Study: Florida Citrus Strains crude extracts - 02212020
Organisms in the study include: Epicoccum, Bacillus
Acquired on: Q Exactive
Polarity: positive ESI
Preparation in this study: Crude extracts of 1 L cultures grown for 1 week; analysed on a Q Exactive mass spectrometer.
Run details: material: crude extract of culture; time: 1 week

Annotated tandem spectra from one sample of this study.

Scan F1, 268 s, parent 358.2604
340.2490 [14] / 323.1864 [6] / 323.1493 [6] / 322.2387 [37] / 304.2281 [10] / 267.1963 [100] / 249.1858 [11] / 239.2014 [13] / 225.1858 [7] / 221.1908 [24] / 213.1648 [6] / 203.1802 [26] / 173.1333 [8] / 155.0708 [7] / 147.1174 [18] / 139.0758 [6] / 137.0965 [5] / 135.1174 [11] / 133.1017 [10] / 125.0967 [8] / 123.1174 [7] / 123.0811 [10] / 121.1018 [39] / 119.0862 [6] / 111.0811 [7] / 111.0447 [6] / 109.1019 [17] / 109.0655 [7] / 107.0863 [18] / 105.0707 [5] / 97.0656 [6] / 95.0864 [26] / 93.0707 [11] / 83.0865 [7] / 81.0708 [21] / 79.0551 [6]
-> Ion formula probably C19H36NO5+. Confidence 0.87.
Peak assignments: 79.0551 C6H7+; 81.0708 C6H9+; 83.0865 C6H11+; 93.0707 C7H9+; 95.0864 C7H11+; 97.0656 C6H9O+; 105.0707 C8H9+; 107.0863 C8H11+; 109.0655 C7H9O+; 109.1019 C8H13+; 111.0447 C6H7O2+; 111.0811 C7H11O+; 119.0862 C9H11+; 121.1018 C9H13+; 123.0811 C8H11O+; 123.1174 C9H15+; 125.0967 C8H13O+; 133.1017 C10H13+; 135.1174 C10H15+; 137.0965 C9H13O+; 139.0758 C8H11O2+; 147.1174 C11H15+; 155.0708 C8H11O3+; 173.1333 C13H17+ (C6H19NO5 lost); 213.1648 C16H21+ (C3H15NO5 lost); 221.1908 C15H25O+ (C4H11NO4 lost); 225.1858 C14H25O2+ (C5H11NO3 lost); 239.2014 C15H27O2+ (C4H9NO3 lost); 249.1858 C16H25O2+ (C3H11NO3 lost); 267.1963 C16H27O3+ (C3H9NO2 lost); 304.2281 C19H30NO2+ (3 H2O lost); 322.2387 C19H32NO3+ (2 H2O lost); 340.2490 C19H34NO4+ (H2O lost)

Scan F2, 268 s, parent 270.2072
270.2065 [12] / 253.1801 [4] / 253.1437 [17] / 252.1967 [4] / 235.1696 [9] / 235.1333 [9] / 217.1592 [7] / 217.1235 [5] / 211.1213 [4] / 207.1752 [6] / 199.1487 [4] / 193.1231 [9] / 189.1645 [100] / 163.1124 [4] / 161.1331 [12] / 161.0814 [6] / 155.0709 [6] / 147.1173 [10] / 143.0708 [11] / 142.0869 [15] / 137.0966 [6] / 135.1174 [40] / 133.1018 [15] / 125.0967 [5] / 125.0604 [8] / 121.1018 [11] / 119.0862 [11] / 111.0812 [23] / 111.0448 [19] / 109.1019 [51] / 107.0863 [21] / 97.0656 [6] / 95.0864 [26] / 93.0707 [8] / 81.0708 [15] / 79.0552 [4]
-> The ion is C15H28NO3+. Confidence 0.99.
Peak assignments: 79.0552 C6H7+ (C9H21NO3 lost); 81.0708 C6H9+ (C9H19NO3 lost); 93.0707 C7H9+ (C8H19NO3 lost); 95.0864 C7H11+ (C8H17NO3 lost); 97.0656 C6H9O+ (C9H19NO2 lost); 107.0863 C8H11+ (C7H17NO3 lost); 109.1019 C8H13+ (C7H15NO3 lost); 111.0448 C6H7O2+ (C9H21NO lost); 111.0812 C7H11O+ (C8H17NO2 lost); 119.0862 C9H11+ (C6H17NO3 lost); 121.1018 C9H13+ (C6H15NO3 lost); 125.0604 C7H9O2+ (C8H19NO lost); 125.0967 C8H13O+ (C7H15NO2 lost); 133.1018 C10H13+ (C5H15NO3 lost); 135.1174 C10H15+ (C5H13NO3 lost); 137.0966 C9H13O+ (C6H15NO2 lost); 143.0708 C7H11O3+ (C8H17N lost); 147.1173 C11H15+ (C4H13NO3 lost); 155.0709 C8H11O3+ (C7H17N lost); 161.1331 C12H17+ (C3H11NO3 lost); 189.1645 C14H21+ (CH7NO3 lost); 193.1231 C12H17O2+ (C3H11NO lost); 199.1487 C15H19+ (H9NO3 lost); 207.1752 C14H23O+ (CH5NO2 lost); 217.1592 C15H21O+ (2 H2O + NH3 lost); 235.1696 C15H23O2+ (H2O + NH3 lost); 253.1801 C15H25O3+ (NH3 lost); 270.2065 C15H28NO3+ (precursor)

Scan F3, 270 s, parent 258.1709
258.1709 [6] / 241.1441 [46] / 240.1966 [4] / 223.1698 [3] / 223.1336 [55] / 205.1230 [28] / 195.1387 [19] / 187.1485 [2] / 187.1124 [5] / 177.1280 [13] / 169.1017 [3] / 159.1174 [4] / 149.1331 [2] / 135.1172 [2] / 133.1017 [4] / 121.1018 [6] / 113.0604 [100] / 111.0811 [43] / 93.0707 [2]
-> The ion is C13H24NO4+. Class: Lactones. Confidence 1.00.
Peak assignments: 111.0811 C7H11O+ (C6H13NO3 lost); 113.0604 C6H9O2+ (C7H15NO2 lost); 121.1018 C9H13+ (C4H11NO4 lost); 177.1280 C12H17O+ (CH7NO3 lost); 187.1124 C13H15O+ (H9NO3 lost); 195.1387 C12H19O2+ (CH5NO2 lost); 205.1230 C13H17O2+ (2 H2O + NH3 lost); 223.1336 C13H19O3+ (H2O + NH3 lost); 241.1441 C13H21O4+ (NH3 lost); 258.1709 C13H24NO4+ (precursor)

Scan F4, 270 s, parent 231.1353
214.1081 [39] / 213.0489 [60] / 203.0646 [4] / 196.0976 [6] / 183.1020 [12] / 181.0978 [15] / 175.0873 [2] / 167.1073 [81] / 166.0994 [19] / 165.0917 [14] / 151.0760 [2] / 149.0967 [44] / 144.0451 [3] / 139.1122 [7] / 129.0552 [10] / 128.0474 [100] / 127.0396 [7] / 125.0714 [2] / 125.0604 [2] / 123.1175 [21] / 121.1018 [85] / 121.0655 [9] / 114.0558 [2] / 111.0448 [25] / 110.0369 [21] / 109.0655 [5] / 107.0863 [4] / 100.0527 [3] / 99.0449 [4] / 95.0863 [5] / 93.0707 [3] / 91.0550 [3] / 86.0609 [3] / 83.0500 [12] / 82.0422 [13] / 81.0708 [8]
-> Ion C10H19N2O4+, likely [M+NH4]+ of C10H15NO4; structure open. Confidence 0.94.
Peak assignments: 81.0708 C6H9+ (C4H10N2O4 lost); 83.0500 C5H7O+ (C5H12N2O3 lost); 95.0863 C7H11+ (C3H8N2O4 lost); 107.0863 C8H11+ (C2H8N2O4 lost); 109.0655 C7H9O+ (C3H10N2O3 lost); 110.0369 C6H6O2+•; 111.0448 C6H7O2+ (C4H12N2O2 lost); 121.0655 C8H9O+ (C2H10N2O3 lost); 121.1018 C9H13+ (CH6N2O4 lost); 123.1175 C9H15+ (CH4N2O4 lost); 127.0396 C6H7O3+ (C4H12N2O lost); 129.0552 C6H9O3+ (C4H10N2O lost); 139.1122 C9H15O+ (CH4N2O3 lost); 181.0978 C9H13N2O2+ (CH6O2 lost); 196.0976 C10H14NO3+ (H2O + NH3 lost); 214.1081 C10H16NO4+ (NH3 lost)

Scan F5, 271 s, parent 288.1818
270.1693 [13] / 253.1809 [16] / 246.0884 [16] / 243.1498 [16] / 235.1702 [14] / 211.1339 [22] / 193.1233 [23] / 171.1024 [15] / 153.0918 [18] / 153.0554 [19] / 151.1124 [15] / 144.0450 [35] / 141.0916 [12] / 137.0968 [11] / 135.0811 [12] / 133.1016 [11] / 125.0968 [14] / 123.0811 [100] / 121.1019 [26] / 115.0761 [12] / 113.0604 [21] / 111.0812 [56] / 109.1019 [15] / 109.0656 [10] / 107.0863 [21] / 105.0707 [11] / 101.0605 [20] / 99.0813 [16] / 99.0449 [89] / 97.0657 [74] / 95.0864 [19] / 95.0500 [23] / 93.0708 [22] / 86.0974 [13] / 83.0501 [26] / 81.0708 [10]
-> The ion is C14H26NO5+. Confidence 0.96.
Peak assignments: 81.0708 C6H9+; 83.0501 C5H7O+; 93.0708 C7H9+ (C7H17NO5 lost); 95.0500 C6H7O+ (C8H19NO4 lost); 95.0864 C7H11+ (C7H15NO5 lost); 97.0657 C6H9O+ (C8H17NO4 lost); 99.0449 C5H7O2+ (C9H19NO3 lost); 99.0813 C6H11O+ (C8H15NO4 lost); 101.0605 C5H9O2+ (C9H17NO3 lost); 105.0707 C8H9+ (C6H17NO5 lost); 107.0863 C8H11+ (C6H15NO5 lost); 109.0656 C7H9O+ (C7H17NO4 lost); 109.1019 C8H13+ (C6H13NO5 lost); 111.0812 C7H11O+ (C7H15NO4 lost); 113.0604 C6H9O2+ (C8H17NO3 lost); 115.0761 C6H11O2+ (C8H15NO3 lost); 121.1019 C9H13+ (C5H13NO5 lost); 123.0811 C8H11O+ (C6H15NO4 lost); 125.0968 C8H13O+ (C6H13NO4 lost); 133.1016 C10H13+ (C4H13NO5 lost); 135.0811 C9H11O+ (C5H15NO4 lost); 137.0968 C9H13O+ (C5H13NO4 lost); 141.0916 C8H13O2+ (C6H13NO3 lost); 151.1124 C10H15O+ (C4H11NO4 lost); 153.0554 C8H9O3+ (C6H17NO2 lost); 153.0918 C9H13O2+ (C5H13NO3 lost); 171.1024 C9H15O3+ (C5H11NO2 lost); 193.1233 C12H17O2+ (C2H9NO3 lost); 211.1339 C12H19O3+ (C2H7NO2 lost)

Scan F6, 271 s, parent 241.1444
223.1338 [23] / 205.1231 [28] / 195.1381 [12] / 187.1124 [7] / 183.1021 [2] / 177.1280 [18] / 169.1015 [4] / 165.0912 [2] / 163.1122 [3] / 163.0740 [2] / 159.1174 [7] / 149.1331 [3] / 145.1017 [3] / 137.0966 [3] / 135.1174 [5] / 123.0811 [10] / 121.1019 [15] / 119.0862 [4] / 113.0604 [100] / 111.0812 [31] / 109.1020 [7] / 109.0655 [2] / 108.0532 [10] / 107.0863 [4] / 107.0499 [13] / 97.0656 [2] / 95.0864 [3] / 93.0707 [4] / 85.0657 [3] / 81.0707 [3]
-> The ion is C13H21O4+. Confidence 0.98. May be an in-source fragment of F3.
Peak assignments: 107.0499 C7H7O+ (C6H14O3 lost); 109.1020 C8H13+ (C5H8O4 lost); 111.0812 C7H11O+ (C6H10O3 lost); 113.0604 C6H9O2+ (C7H12O2 lost); 121.1019 C9H13+ (C4H8O4 lost); 123.0811 C8H11O+ (C5H10O3 lost); 135.1174 C10H15+ (C3H6O4 lost); 159.1174 C12H15+ (CH6O4 lost); 177.1280 C12H17O+ (CH2O2 + H2O lost); 187.1124 C13H15O+ (3 H2O lost); 195.1381 C12H19O2+ (CH2O2 lost); 205.1231 C13H17O2+ (2 H2O lost); 223.1338 C13H19O3+ (H2O lost)

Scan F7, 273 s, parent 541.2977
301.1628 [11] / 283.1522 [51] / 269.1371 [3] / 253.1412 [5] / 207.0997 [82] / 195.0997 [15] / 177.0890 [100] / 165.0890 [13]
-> No confident match or formula.

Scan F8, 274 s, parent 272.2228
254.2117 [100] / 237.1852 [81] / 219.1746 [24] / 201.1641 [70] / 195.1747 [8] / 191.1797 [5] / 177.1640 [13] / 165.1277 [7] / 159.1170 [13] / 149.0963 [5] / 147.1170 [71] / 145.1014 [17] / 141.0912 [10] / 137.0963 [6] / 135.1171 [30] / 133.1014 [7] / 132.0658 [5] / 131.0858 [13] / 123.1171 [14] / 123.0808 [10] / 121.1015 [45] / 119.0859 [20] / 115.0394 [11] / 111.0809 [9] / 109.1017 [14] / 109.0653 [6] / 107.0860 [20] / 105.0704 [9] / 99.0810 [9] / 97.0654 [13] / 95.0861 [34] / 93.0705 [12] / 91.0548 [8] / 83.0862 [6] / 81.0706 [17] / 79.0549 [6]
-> The ion is C15H30NO3+. Confidence 1.00.
Peak assignments: 79.0549 C6H7+ (C9H23NO3 lost); 81.0706 C6H9+ (C9H21NO3 lost); 83.0862 C6H11+ (C9H19NO3 lost); 91.0548 C7H7+ (C8H23NO3 lost); 93.0705 C7H9+ (C8H21NO3 lost); 95.0861 C7H11+ (C8H19NO3 lost); 97.0654 C6H9O+ (C9H21NO2 lost); 99.0810 C6H11O+ (C9H19NO2 lost); 105.0704 C8H9+ (C7H21NO3 lost); 107.0860 C8H11+ (C7H19NO3 lost); 109.0653 C7H9O+ (C8H21NO2 lost); 109.1017 C8H13+ (C7H17NO3 lost); 111.0809 C7H11O+ (C8H19NO2 lost); 115.0394 C5H7O3+ (C10H23N lost); 119.0859 C9H11+ (C6H19NO3 lost); 121.1015 C9H13+ (C6H17NO3 lost); 123.0808 C8H11O+ (C7H19NO2 lost); 123.1171 C9H15+ (C6H15NO3 lost); 131.0858 C10H11+ (C5H19NO3 lost); 133.1014 C10H13+ (C5H17NO3 lost); 135.1171 C10H15+ (C5H15NO3 lost); 137.0963 C9H13O+ (C6H17NO2 lost); 141.0912 C8H13O2+ (C7H17NO lost); 145.1014 C11H13+ (C4H17NO3 lost); 147.1170 C11H15+ (C4H15NO3 lost); 149.0963 C10H13O+ (C5H17NO2 lost); 159.1170 C12H15+ (C3H15NO3 lost); 177.1640 C13H21+ (C2H9NO3 lost); 191.1797 C14H23+ (CH7NO3 lost); 195.1747 C13H23O+ (C2H7NO2 lost); 201.1641 C15H21+ (H9NO3 lost); 219.1746 C15H23O+ (2 H2O + NH3 lost); 237.1852 C15H25O2+ (H2O + NH3 lost); 254.2117 C15H28NO2+ (H2O lost)

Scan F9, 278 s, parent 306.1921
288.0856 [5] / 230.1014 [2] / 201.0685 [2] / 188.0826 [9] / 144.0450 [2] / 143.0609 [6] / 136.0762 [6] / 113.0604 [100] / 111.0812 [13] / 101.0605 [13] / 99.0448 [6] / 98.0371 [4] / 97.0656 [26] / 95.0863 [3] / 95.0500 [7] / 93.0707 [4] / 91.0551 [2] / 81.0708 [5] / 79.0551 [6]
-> Ion C14H28NO6+, likely [M+NH4]+ of C14H24O6; structure open. Confidence 0.93.
Peak assignments: 79.0551 C6H7+; 81.0708 C6H9+; 95.0500 C6H7O+; 97.0656 C6H9O+; 99.0448 C5H7O2+; 101.0605 C5H9O2+; 111.0812 C7H11O+ (C7H17NO5 lost); 113.0604 C6H9O2+ (C8H19NO4 lost)

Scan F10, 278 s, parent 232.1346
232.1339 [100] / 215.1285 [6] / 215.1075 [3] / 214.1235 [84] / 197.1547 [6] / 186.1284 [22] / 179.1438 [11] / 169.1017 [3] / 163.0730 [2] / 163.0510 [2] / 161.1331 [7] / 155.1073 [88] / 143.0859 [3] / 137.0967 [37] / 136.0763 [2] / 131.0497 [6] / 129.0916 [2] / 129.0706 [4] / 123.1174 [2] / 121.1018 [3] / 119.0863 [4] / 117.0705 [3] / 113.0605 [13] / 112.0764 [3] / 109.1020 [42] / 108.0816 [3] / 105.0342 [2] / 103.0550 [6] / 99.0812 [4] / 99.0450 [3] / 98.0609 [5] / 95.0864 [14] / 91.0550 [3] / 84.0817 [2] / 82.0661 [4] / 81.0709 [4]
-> The ion is C14H18NO2+. Confidence 0.99.
Peak assignments: 81.0709 C6H9+ (C8H9NO2 lost); 82.0661 C5H8N+ (C9H10O2 lost); 95.0864 C7H11+ (C7H7NO2 lost); 98.0609 C5H8NO+ (C9H10O lost); 99.0812 C6H11O+ (C8H7NO lost); 103.0550 C8H7+ (C6H11NO2 lost); 109.1020 C8H13+ (C6H5NO2 lost); 113.0605 C6H9O2+ (C8H9N lost); 119.0863 C9H11+ (C5H7NO2 lost); 129.0706 C10H9+ (C4H9NO2 lost); 131.0497 C9H7O+ (C5H11NO lost); 137.0967 C9H13O+ (C5H5NO lost); 155.1073 C9H15O2+ (C5H3N lost); 161.1331 C12H17+ (C2HNO2 lost); 186.1284 C13H16N+ (CH2O2 lost); 214.1235 C14H16NO+ (H2O lost); 232.1339 C14H18NO2+ (precursor)

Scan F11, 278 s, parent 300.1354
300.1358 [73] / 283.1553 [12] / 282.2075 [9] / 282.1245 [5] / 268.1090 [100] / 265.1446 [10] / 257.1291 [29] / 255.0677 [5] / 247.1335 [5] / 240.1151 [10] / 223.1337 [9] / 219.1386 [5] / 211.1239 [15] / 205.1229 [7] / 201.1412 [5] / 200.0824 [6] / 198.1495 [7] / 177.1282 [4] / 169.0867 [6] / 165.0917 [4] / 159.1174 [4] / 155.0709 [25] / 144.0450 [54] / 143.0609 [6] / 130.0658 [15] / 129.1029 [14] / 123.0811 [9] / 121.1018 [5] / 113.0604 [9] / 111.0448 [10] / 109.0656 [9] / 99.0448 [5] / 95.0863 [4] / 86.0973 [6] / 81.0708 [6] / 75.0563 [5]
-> Ion C16H18N3O3+, likely [M+H]+ of C16H17N3O3; structure open. Confidence 0.77.
Peak assignments: 75.0563 C2H7N2O+; 81.0708 C6H9+; 86.0973 C5H12N+; 95.0863 C7H11+; 99.0448 C5H7O2+; 109.0656 C7H9O+ (C9H9N3O2 lost); 111.0448 C6H7O2+ (C10H11N3O lost); 113.0604 C6H9O2+ (C10H9N3O lost); 121.1018 C9H13+ (C7H5N3O3 lost); 123.0811 C8H11O+ (C8H7N3O2 lost); 129.1029 C6H13N2O+ (C10H5NO2 lost); 130.0658 C9H8N+ (C7H10N2O3 lost); 143.0609 C9H7N2+ (C7H11NO3 lost); 144.0450 C9H6NO+ (C7H12N2O2 lost); 155.0709 C8H11O3+ (C8H7N3 lost); 159.1174 C12H15+ (C4H3N3O3 lost); 165.0917 C10H13O2+ (C6H5N3O lost); 169.0867 C9H13O3+ (C7H5N3 lost); 200.0824 C11H10N3O+ (C5H8O2 lost); 205.1229 C13H17O2+ (C3HN3O lost); 211.1239 C14H15N2+ (C2H3NO3 lost); 240.1151 C14H14N3O+ (C2H4O2 lost); 257.1291 C15H17N2O2+ (HNCO lost); 268.1090 C15H14N3O2+ (CH4O lost); 282.1245 C16H16N3O2+ (H2O lost); 300.1358 C16H18N3O3+ (precursor)

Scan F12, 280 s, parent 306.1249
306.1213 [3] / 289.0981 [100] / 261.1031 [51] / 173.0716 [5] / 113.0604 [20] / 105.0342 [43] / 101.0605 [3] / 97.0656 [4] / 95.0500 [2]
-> Ion C18H16N3O2+, likely [M+H]+ of C18H15N3O2; structure open. Confidence 0.82.
Peak assignments: 105.0342 C7H5O+; 113.0604 C6H9O2+ (C12H7N3 lost); 173.0716 C10H9N2O+ (C8H7NO lost); 261.1031 C17H13N2O+ (CH3NO lost); 289.0981 C18H13N2O2+ (NH3 lost)

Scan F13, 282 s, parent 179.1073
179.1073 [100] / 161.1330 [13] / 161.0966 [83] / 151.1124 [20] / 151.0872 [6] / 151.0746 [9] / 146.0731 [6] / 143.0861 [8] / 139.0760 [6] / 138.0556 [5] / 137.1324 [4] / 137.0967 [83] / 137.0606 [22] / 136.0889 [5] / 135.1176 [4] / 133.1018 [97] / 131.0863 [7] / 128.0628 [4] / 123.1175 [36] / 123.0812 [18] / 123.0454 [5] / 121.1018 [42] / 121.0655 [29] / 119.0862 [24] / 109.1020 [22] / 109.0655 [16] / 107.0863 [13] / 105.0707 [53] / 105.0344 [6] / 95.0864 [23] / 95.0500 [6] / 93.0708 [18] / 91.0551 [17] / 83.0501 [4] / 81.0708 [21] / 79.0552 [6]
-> The ion is C11H15O2+. Confidence 1.00.
Peak assignments: 79.0552 C6H7+ (C5H8O2 lost); 81.0708 C6H9+ (C5H6O2 lost); 83.0501 C5H7O+ (C6H8O lost); 91.0551 C7H7+ (C4H8O2 lost); 93.0708 C7H9+ (C4H6O2 lost); 95.0500 C6H7O+ (C5H8O lost); 95.0864 C7H11+ (C4H4O2 lost); 105.0344 C7H5O+ (C4H10O lost); 105.0707 C8H9+ (C3H6O2 lost); 107.0863 C8H11+ (C3H4O2 lost); 109.0655 C7H9O+ (C4H6O lost); 109.1020 C8H13+ (C3H2O2 lost); 119.0862 C9H11+ (C2H4O2 lost); 121.0655 C8H9O+ (C3H6O lost); 121.1018 C9H13+ (C2H2O2 lost); 123.0454 C7H7O2+ (C4H8 lost); 123.0812 C8H11O+ (C3H4O lost); 123.1175 C9H15+ (C2O2 lost); 131.0863 C10H11+ (CH4O2 lost); 133.1018 C10H13+ (CH2O2 lost); 135.1176 C10H15+ (CO2 lost); 137.0606 C8H9O2+ (C3H6 lost); 137.0967 C9H13O+ (C2H2O lost); 139.0760 C8H11O2+ (C3H4 lost); 143.0861 C11H11+ (2 H2O lost); 151.1124 C10H15O+ (CO lost); 161.0966 C11H13O+ (H2O lost); 179.1073 C11H15O2+ (precursor)

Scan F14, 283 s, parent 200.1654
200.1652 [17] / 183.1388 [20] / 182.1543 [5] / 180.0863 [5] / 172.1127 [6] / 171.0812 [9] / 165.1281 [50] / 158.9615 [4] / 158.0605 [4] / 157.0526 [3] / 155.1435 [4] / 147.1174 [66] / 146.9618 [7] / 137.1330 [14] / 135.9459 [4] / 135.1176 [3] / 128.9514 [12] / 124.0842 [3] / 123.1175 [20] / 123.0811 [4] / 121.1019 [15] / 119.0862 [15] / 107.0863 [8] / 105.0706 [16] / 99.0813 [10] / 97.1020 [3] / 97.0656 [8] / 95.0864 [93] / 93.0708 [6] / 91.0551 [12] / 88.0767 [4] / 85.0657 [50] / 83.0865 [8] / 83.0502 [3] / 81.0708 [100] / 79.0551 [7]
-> The ion is C11H22NO2+. Confidence 0.96.
Peak assignments: 79.0551 C6H7+ (C5H15NO2 lost); 81.0708 C6H9+ (C5H13NO2 lost); 83.0865 C6H11+ (C5H11NO2 lost); 85.0657 C5H9O+ (C6H13NO lost); 91.0551 C7H7+ (C4H15NO2 lost); 93.0708 C7H9+ (C4H13NO2 lost); 95.0864 C7H11+ (C4H11NO2 lost); 97.0656 C6H9O+ (C5H13NO lost); 99.0813 C6H11O+ (C5H11NO lost); 105.0706 C8H9+ (C3H13NO2 lost); 107.0863 C8H11+ (C3H11NO2 lost); 119.0862 C9H11+ (C2H11NO2 lost); 121.1019 C9H13+ (C2H9NO2 lost); 123.0811 C8H11O+ (C3H11NO lost); 123.1175 C9H15+ (C2H7NO2 lost); 137.1330 C10H17+ (CH5NO2 lost); 147.1174 C11H15+ (2 H2O + NH3 lost); 165.1281 C11H17O+ (H2O + NH3 lost); 182.1543 C11H20NO+ (H2O lost); 183.1388 C11H19O2+ (NH3 lost); 200.1652 C11H22NO2+ (precursor)

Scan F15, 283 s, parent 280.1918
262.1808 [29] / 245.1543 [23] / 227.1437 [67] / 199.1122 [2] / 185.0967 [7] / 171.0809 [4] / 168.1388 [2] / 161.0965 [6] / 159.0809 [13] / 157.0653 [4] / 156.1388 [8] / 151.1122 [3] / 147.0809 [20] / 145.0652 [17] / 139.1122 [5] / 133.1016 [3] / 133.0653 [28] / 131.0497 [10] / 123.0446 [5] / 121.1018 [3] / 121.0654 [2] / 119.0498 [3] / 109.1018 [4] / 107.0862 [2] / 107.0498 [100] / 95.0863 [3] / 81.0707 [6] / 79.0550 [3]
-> Ion C16H26NO3+, likely [M+H]+ of C16H25NO3; structure open. Confidence 0.71.
Peak assignments: 81.0707 C6H9+ (C10H17NO3 lost); 107.0498 C7H7O+ (C9H19NO2 lost); 109.1018 C8H13+ (C8H13NO3 lost); 123.0446 C7H7O2+ (C9H19NO lost); 131.0497 C9H7O+ (C7H19NO2 lost); 133.0653 C9H9O+ (C7H17NO2 lost); 139.1122 C9H15O+ (C7H11NO2 lost); 145.0652 C10H9O+ (C6H17NO2 lost); 147.0809 C10H11O+ (C6H15NO2 lost); 156.1388 C9H18NO+ (C7H8O2 lost); 161.0965 C11H13O+ (C5H13NO2 lost); 185.0967 C13H13O+ (C3H13NO2 lost); 227.1437 C16H19O+ (2 H2O + NH3 lost); 245.1543 C16H21O2+ (H2O + NH3 lost); 262.1808 C16H24NO2+ (H2O lost)

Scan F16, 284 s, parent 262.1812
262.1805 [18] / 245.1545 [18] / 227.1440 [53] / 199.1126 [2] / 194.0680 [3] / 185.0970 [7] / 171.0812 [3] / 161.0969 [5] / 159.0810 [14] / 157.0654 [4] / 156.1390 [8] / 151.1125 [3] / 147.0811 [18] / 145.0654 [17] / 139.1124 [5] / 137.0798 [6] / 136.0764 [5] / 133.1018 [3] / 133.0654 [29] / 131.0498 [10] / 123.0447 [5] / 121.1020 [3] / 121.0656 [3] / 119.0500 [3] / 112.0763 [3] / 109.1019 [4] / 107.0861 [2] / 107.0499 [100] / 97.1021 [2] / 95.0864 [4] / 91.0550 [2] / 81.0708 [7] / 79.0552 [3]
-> The ion is C16H24NO2+. Confidence 0.98. May be an in-source fragment of F15.
Peak assignments: 81.0708 C6H9+ (C10H15NO2 lost); 95.0864 C7H11+ (C9H13NO2 lost); 107.0499 C7H7O+ (C9H17NO lost); 109.1019 C8H13+ (C8H11NO2 lost); 123.0447 C7H7O2+ (C9H17N lost); 131.0498 C9H7O+ (C7H17NO lost); 133.0654 C9H9O+ (C7H15NO lost); 136.0764 C8H10NO+ (C8H14O lost); 139.1124 C9H15O+ (C7H9NO lost); 145.0654 C10H9O+ (C6H15NO lost); 147.0811 C10H11O+ (C6H13NO lost); 156.1390 C9H18NO+ (C7H6O lost); 159.0810 C11H11O+ (C5H13NO lost); 161.0969 C11H13O+ (C5H11NO lost); 185.0970 C13H13O+ (C3H11NO lost); 227.1440 C16H19O+ (H2O + NH3 lost); 245.1545 C16H21O2+ (NH3 lost); 262.1805 C16H24NO2+ (precursor)

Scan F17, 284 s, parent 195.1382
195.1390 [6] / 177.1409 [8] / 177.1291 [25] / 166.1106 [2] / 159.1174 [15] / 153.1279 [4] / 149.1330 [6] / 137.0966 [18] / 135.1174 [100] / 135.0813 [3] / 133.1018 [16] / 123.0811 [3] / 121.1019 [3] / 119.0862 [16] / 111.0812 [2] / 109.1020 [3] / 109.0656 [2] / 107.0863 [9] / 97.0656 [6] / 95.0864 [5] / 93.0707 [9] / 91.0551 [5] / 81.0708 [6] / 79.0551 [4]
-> The ion is C12H19O2+. Class: Lactones. Confidence 1.00.
Peak assignments: 79.0551 C6H7+ (C6H12O2 lost); 81.0708 C6H9+ (C6H10O2 lost); 91.0551 C7H7+ (C5H12O2 lost); 93.0707 C7H9+ (C5H10O2 lost); 95.0864 C7H11+ (C5H8O2 lost); 97.0656 C6H9O+ (C6H10O lost); 107.0863 C8H11+ (C4H8O2 lost); 119.0862 C9H11+ (C3H8O2 lost); 133.1018 C10H13+ (C2H6O2 lost); 135.1174 C10H15+ (C2H4O2 lost); 137.0966 C9H13O+ (C3H6O lost); 149.1330 C11H17+ (CH2O2 lost); 159.1174 C12H15+ (2 H2O lost); 177.1291 C12H17O+ (H2O lost); 195.1390 C12H19O2+ (precursor)

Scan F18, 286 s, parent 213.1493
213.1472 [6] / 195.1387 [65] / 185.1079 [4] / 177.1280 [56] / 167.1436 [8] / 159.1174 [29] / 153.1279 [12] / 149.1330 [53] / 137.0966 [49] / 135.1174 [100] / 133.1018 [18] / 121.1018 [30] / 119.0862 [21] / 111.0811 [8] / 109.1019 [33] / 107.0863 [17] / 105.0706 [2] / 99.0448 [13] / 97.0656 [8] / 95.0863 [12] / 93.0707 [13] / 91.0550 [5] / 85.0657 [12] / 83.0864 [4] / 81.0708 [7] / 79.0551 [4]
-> The ion is C12H21O3+. Confidence 1.00.
Peak assignments: 79.0551 C6H7+ (C6H14O3 lost); 81.0708 C6H9+ (C6H12O3 lost); 85.0657 C5H9O+ (C7H12O2 lost); 91.0550 C7H7+ (C5H14O3 lost); 93.0707 C7H9+ (C5H12O3 lost); 95.0863 C7H11+ (C5H10O3 lost); 97.0656 C6H9O+ (C6H12O2 lost); 99.0448 C5H7O2+ (C7H14O lost); 107.0863 C8H11+ (C4H10O3 lost); 109.1019 C8H13+ (C4H8O3 lost); 111.0811 C7H11O+ (C5H10O2 lost); 119.0862 C9H11+ (C3H10O3 lost); 121.1018 C9H13+ (C3H8O3 lost); 133.1018 C10H13+ (C2H8O3 lost); 135.1174 C10H15+ (C2H6O3 lost); 137.0966 C9H13O+ (C3H8O2 lost); 149.1330 C11H17+ (CH2O2 + H2O lost); 153.1279 C10H17O+ (C2H4O2 lost); 159.1174 C12H15+ (3 H2O lost); 167.1436 C11H19O+ (CH2O2 lost); 177.1280 C12H17O+ (2 H2O lost); 195.1387 C12H19O2+ (H2O lost); 213.1472 C12H21O3+ (precursor)
